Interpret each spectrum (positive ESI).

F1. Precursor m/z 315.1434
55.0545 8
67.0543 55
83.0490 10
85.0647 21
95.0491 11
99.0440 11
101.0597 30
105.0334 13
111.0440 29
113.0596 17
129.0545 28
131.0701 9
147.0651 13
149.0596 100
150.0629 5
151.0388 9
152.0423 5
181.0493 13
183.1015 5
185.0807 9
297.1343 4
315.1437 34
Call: Best ion formula, uncertain: C15H23O7+. Estimated probability 0.78. Retention 200 s.
Peak formulas, by exact mass: 55.0545 C4H7+; 67.0543 C5H7+; 83.0490 C5H7O+; 85.0647 C5H9O+; 95.0491 C6H7O+; 99.0440 C5H7O2+; 101.0597 C5H9O2+; 105.0334 C7H5O+; 111.0440 C6H7O2+; 113.0596 C6H9O2+; 129.0545 C6H9O3+; 131.0701 C6H11O3+; 147.0651 C6H11O4+; 149.0596 C9H9O2+; 151.0388 C8H7O3+; 181.0493 C9H9O4+; 183.1015 C10H15O3+; 185.0807 C9H13O4+; 315.1437 precursor

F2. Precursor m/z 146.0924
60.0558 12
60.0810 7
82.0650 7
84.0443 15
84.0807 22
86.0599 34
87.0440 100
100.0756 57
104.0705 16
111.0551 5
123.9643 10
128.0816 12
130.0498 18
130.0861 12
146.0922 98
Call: Likely formula C5H11N3O2 ([M+H]+, ion C5H12N3O2+). Estimated probability 0.98. Retention 19 s.
Candidates for C5H11N3O2 [M+H]+, with the chance of each: 4-guanidinobutanoic acid, NC(N)=NCCCC(=O)O: 28%; 4-(hydrazinylmethylideneamino)butanoic acid, NN=CNCCCC(=O)O: 10%; none of these: 62%
Peak formulas, by exact mass: 60.0810 C3H10N+ (C2H2N2O2 lost); 84.0443 C4H6NO+ (CH6N2O lost); 86.0599 C4H8NO+ (CH4N2O lost); 87.0440 C4H7O2+ (CH5N3 lost); 104.0705 C4H10NO2+ (CH2N2 lost); 111.0551 C5H7N2O+ (H2O + NH3 lost); 128.0816 C5H10N3O+ (H2O lost); 146.0922 precursor

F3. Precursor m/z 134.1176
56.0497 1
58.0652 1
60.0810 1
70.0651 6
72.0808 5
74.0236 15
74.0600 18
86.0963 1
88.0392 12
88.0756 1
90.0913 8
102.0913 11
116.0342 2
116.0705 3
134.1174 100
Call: Ion formula C6H16NO2+; adduct and structure open. Likely class: Organonitrogen compounds. Estimated probability 1.00. Retention 16 s.
Candidates for C6H16NO2 [M]+, with the chance of each: diethyl-hydroxy-(2-hydroxyethyl)azanium, CC[N+](O)(CC)CCO: 27%; none of these: 73%
Peak formulas, by exact mass: 56.0497 C3H6N+ (C3H10O2 lost); 58.0652 C3H8N+ (C3H8O2 lost); 60.0810 C3H10N+ (C3H6O2 lost); 70.0651 C4H8N+ (C2H8O2 lost); 72.0808 C4H10N+ (C2H6O2 lost); 74.0600 C3H8NO+ (C3H8O lost); 86.0963 C5H12N+ (CH4O2 lost); 88.0756 C4H10NO+ (C2H6O lost); 90.0913 C4H12NO+ (C2H4O lost); 102.0913 C5H12NO+ (CH4O lost); 134.1174 precursor

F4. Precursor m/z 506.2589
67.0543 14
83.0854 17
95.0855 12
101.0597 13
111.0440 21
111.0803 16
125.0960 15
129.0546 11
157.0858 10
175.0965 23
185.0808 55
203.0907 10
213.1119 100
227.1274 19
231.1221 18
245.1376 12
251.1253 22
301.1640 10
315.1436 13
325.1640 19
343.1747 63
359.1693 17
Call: Best ion formula, uncertain: C23H40NO11+. Estimated probability 0.59. Retention 281 s.
Peak formulas, by exact mass: 67.0543 C5H7+; 83.0854 C6H11+; 95.0855 C7H11+; 101.0597 C5H9O2+; 111.0440 C6H7O2+; 111.0803 C7H11O+; 125.0960 C8H13O+; 129.0546 C6H9O3+; 157.0858 C8H13O3+; 175.0965 C8H15O4+; 185.0808 C9H13O4+; 203.0907 C9H15O5+; 213.1119 C11H17O4+; 227.1274 C12H19O4+; 231.1221 C11H19O5+; 245.1376 C12H21O5+; 301.1640 C15H25O6+; 315.1436 C15H23O7+; 325.1640 C17H25O6+; 343.1747 C17H27O7+; 359.1693 C17H27O8+

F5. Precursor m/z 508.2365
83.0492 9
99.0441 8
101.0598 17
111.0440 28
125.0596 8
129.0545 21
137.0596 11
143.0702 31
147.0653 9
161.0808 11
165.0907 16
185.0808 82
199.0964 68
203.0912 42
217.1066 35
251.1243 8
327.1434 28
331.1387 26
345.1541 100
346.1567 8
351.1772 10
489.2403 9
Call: Likely formula C22H34O12 ([M+NH4]+, ion C22H38NO12+). Estimated probability 0.92. Retention 255 s.
Peak formulas, by exact mass: 83.0492 C5H7O+; 99.0441 C5H7O2+; 101.0598 C5H9O2+; 111.0440 C6H7O2+; 125.0596 C7H9O2+; 129.0545 C6H9O3+; 137.0596 C8H9O2+; 143.0702 C7H11O3+; 147.0653 C6H11O4+; 161.0808 C7H13O4+; 165.0907 C10H13O2+; 185.0808 C9H13O4+; 199.0964 C10H15O4+; 203.0912 C9H15O5+; 217.1066 C10H17O5+; 327.1434 C16H23O7+; 331.1387 C15H23O8+; 345.1541 C16H25O8+

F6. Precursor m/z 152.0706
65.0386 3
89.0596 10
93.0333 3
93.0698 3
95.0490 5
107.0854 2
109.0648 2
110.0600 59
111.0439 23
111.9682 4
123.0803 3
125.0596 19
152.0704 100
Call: Ion formula C8H10NO2+; adduct and structure open. Estimated probability 1.00. Retention 28 s.
Peak formulas, by exact mass: 65.0386 C5H5+ (C3H5NO2 lost); 93.0333 C6H5O+ (C2H5NO lost); 93.0698 C7H9+ (CHNO2 lost); 95.0490 C6H7O+ (C2H3NO lost); 109.0648 C7H9O+ (HNCO lost); 110.0600 C6H8NO+ (C2H2O lost); 111.0439 C6H7O2+ (C2H3N lost); 125.0596 C7H9O2+ (HCN lost); 152.0704 precursor

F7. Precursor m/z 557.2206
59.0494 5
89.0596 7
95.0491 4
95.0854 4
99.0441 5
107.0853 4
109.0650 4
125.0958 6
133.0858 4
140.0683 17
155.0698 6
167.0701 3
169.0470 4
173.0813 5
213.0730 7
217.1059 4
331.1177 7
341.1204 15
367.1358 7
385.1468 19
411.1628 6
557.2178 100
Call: Likely formula C24H38O13 ([M+Na]+, ion C24H38NaO13+). Likely class: Carboxylic acids and derivatives. Estimated probability 0.96. Retention 272 s.
Peak formulas, by exact mass: 59.0494 C3H7O+; 89.0596 C4H9O2+; 95.0491 C6H7O+; 95.0854 C7H11+; 99.0441 C5H7O2+; 107.0853 C8H11+; 109.0650 C7H9O+; 125.0958 C8H13O+; 133.0858 C6H13O3+; 155.0698 C8H11O3+; 167.0701 C9H11O3+; 169.0470 C6H10NaO4+; 173.0813 C8H13O4+; 213.0730 C8H14NaO5+; 341.1204 C14H22NaO8+; 367.1358 C16H24NaO8+; 385.1468 C16H26NaO9+; 411.1628 C18H28NaO9+; 557.2178 precursor

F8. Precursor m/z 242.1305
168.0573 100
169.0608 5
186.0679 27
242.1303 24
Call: C13H20ClNO, seen as [M+H]+; assigned to threo-Dihydrobupropion, CC(NC(C)(C)C)C(O)c1cccc(Cl)c1. Likely class: Benzene and substituted derivatives. Estimated probability 0.97. Retention 212 s.
Candidates for C13H20ClNO [M+H]+, with the chance of each: threo-Dihydrobupropion, CC(NC(C)(C)C)C(O)c1cccc(Cl)c1: 97%; none of these: 3%
Peak formulas, by exact mass: 168.0573 C9H11ClN+ (C4H10O lost); 186.0679 C9H13ClNO+ (piece *NC(C)C(O)c1cccc(Cl)c1); 242.1303 precursor

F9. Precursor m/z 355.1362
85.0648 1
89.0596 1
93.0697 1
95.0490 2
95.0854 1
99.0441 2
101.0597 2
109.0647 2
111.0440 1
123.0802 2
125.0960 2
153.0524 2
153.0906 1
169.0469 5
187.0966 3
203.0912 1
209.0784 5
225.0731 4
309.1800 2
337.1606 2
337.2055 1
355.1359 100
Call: Likely formula C15H24O8 ([M+Na]+, ion C15H24NaO8+). Estimated probability 0.94. Retention 198 s.
Peak formulas, by exact mass: 85.0648 C5H9O+; 89.0596 C4H9O2+; 93.0697 C7H9+; 95.0490 C6H7O+; 95.0854 C7H11+; 99.0441 C5H7O2+; 101.0597 C5H9O2+; 109.0647 C7H9O+; 111.0440 C6H7O2+; 123.0802 C8H11O+; 125.0960 C8H13O+; 153.0524 C6H10NaO3+; 153.0906 C9H13O2+; 169.0469 C6H10NaO4+; 187.0966 C9H15O4+; 203.0912 C9H15O5+; 209.0784 C9H14NaO4+; 225.0731 C9H14NaO5+; 355.1359 precursor

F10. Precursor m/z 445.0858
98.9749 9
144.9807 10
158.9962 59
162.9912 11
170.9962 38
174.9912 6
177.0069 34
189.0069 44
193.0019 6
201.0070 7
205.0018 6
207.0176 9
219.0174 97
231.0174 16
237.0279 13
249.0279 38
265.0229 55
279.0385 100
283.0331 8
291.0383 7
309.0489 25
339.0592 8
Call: No confident match or formula. Retention 17 s.

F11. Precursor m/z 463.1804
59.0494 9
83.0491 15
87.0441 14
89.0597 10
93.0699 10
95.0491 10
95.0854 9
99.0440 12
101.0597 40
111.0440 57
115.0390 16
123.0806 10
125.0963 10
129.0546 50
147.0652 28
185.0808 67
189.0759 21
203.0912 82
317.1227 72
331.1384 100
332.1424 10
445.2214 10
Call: Ion formula C20H31O12+; adduct and structure open. Estimated probability 0.93. Retention 233 s.
Peak formulas, by exact mass: 59.0494 C3H7O+; 83.0491 C5H7O+; 87.0441 C4H7O2+; 89.0597 C4H9O2+; 93.0699 C7H9+; 95.0491 C6H7O+; 95.0854 C7H11+; 99.0440 C5H7O2+; 101.0597 C5H9O2+; 111.0440 C6H7O2+; 115.0390 C5H7O3+; 123.0806 C8H11O+; 125.0963 C8H13O+; 129.0546 C6H9O3+; 147.0652 C6H11O4+; 185.0808 C9H13O4+; 189.0759 C8H13O5+; 203.0912 C9H15O5+; 317.1227 C14H21O8+; 331.1384 C15H23O8+

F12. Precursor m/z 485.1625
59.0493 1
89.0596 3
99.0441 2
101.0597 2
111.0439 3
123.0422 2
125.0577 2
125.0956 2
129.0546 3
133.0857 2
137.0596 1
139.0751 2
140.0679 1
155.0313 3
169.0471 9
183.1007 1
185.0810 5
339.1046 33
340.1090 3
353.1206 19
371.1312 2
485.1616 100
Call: Likely formula C20H30O12 ([M+Na]+, ion C20H30NaO12+). Estimated probability 0.91. Retention 233 s.
Peak formulas, by exact mass: 59.0493 C3H7O+; 89.0596 C4H9O2+; 99.0441 C5H7O2+; 101.0597 C5H9O2+; 111.0439 C6H7O2+; 123.0422 C5H8NaO2+; 125.0577 C5H10NaO2+; 125.0956 C8H13O+; 129.0546 C6H9O3+; 133.0857 C6H13O3+; 137.0596 C8H9O2+; 139.0751 C8H11O2+; 155.0313 C5H8NaO4+; 169.0471 C6H10NaO4+; 183.1007 C10H15O3+; 185.0810 C9H13O4+; 339.1046 C14H20NaO8+; 353.1206 C15H22NaO8+; 371.1312 C15H24NaO9+; 485.1616 precursor

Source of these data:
Source given for the study: built environment
Mass spectrometer: Q Exactive
Surface location: building_door_handle
Extract: 50% ethanol
Setting: research building
Material: metal surface swab
Method: C18 positive ESI Q Exactive Plus
Data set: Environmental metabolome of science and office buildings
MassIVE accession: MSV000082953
